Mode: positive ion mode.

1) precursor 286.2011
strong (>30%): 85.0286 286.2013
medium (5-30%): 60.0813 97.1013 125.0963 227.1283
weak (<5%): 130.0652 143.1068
Ion formula C15H28NO4+; adduct and structure open. Class: Fatty Acyls. Retention time: 2.8 min.
Peaks:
60.0813 C3H10N+
85.0286 C4H5O2+
97.1013 C7H13+
125.0963 C8H13O+
227.1283 C12H19O4+ loss of C3H9N
286.2013 precursor

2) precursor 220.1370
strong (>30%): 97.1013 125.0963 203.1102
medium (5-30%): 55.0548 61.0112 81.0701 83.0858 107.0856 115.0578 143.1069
Ion formula C10H22NO2S+; adduct and structure open. Class: Lactones. Retention time: 2.8 min.
Peaks:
55.0548 C4H7+
61.0112 C2H5S+
81.0701 C6H9+
83.0858 C6H11+
97.1013 C7H13+
107.0856 C8H11+
115.0578 C6H11S+
125.0963 C8H13O+ loss of C2H9NOS
143.1069 C8H15O2+ loss of C2H7NS
203.1102 C10H19O2S+ loss of NH3

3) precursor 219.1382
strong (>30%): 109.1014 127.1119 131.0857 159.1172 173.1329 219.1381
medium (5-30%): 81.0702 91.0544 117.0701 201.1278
Ion formula C14H19O2+; adduct and structure open. Retention time: 2.8 min.
Peaks:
81.0702 C6H9+
91.0544 C7H7+
109.1014 C8H13+
117.0701 C9H9+
127.1119 C8H15O+ loss of C6H4O
131.0857 C10H11+ loss of C4H8O2
159.1172 C12H15+ loss of C2H4O2
173.1329 C13H17+ loss of CH2O2
201.1278 C14H17O+ loss of H2O
219.1381 precursor

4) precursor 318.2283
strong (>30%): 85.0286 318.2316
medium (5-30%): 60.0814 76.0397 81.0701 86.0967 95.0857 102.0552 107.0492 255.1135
[M+H]+ of CAR 9:0;O, C16H31NO5 (rule-based lipid annotation). Retention time: 2.8 min.
Peaks:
60.0814 C3H10N+
76.0397 C2H6NO2+
81.0701 C6H9+
85.0286 C4H5O2+
86.0967 C5H12N+
95.0857 C7H11+
102.0552 C4H8NO2+
107.0492 C7H7O+
318.2316 precursor

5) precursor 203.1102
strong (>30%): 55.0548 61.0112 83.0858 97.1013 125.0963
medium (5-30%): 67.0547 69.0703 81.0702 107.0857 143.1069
Ion formula C10H19O2S+; adduct and structure open. Retention time: 2.8 min.
Peaks:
55.0548 C4H7+
61.0112 C2H5S+
67.0547 C5H7+
69.0703 C5H9+
81.0702 C6H9+
83.0858 C6H11+
97.1013 C7H13+
107.0857 C8H11+ loss of C2H8O2S
125.0963 C8H13O+ loss of C2H6OS
143.1069 C8H15O2+ loss of C2H4S

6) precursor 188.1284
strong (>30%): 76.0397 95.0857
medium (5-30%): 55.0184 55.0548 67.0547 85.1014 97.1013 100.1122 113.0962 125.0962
Ion C9H18NO3+, likely [M+H]+ of C9H17NO3; structure open. Retention time: 2.8 min.
Peaks:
55.0184 C3H3O+
55.0548 C4H7+
67.0547 C5H7+
76.0397 C2H6NO2+
85.1014 C6H13+
95.0857 C7H11+ loss of C2H7NO3
97.1013 C7H13+ loss of C2H5NO3
100.1122 C6H14N+ loss of C3H4O3
113.0962 C7H13O+ loss of C2H5NO2
125.0962 C8H13O+ loss of CH5NO2
Structure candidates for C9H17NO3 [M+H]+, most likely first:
N-Heptanoylglycine, CCCCCCC(=O)NCC(=O)O (0.46)
4-methylhexanoylglycine, CCC(C)CCC(=O)NCC(=O)O (0.14)
CC(C)CCCC(=O)NCC(=O)O (in silico) (0.04)
not listed (0.36)

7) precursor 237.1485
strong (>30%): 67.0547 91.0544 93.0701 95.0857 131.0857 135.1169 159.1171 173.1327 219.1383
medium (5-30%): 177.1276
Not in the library, but it fragments like 8-[3-oxo-2-[(E)-pent-2-enyl]cyclopenten-1-yl]octanoic acid (CCC=CCC1=C(CCCCCCCC(=O)O)CCC1=O) offset by -56.0626 = -C4H8. (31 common, 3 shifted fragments) Ion C14H21O3+, neutral C14H20O3. The formula is firmer than the structure. Retention time: 2.7 min.
Peaks:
91.0544 C7H7+
93.0701 C7H9+
95.0857 C7H11+
131.0857 C10H11+
135.1169 C10H15+
159.1171 C12H15+ loss of C2H6O3
173.1327 C13H17+ loss of CH2O2 + H2O
177.1276 C12H17O+ loss of C2H4O2
219.1383 C14H19O2+ loss of H2O

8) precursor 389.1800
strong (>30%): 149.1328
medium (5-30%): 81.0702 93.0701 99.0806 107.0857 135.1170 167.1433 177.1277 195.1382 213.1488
Ion formula C18H29O9+; adduct and structure open. Retention time: 2.8 min.
Peaks:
81.0702 C6H9+
93.0701 C7H9+
99.0806 C6H11O+
107.0857 C8H11+
135.1170 C10H15+
149.1328 C11H17+
167.1433 C11H19O+
177.1277 C12H17O+
195.1382 C12H19O2+
213.1488 C12H21O3+

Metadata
Species: Homo sapiens
MS platform: Q Exactive
Preparation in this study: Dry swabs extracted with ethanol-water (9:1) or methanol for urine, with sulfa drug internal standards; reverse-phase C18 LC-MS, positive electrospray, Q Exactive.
Clinical group: healthy
Material: urine
Method: C18 positive ESI, Q Exactive
Extract: methanol
Title: Amerindians UrbanizationGradient
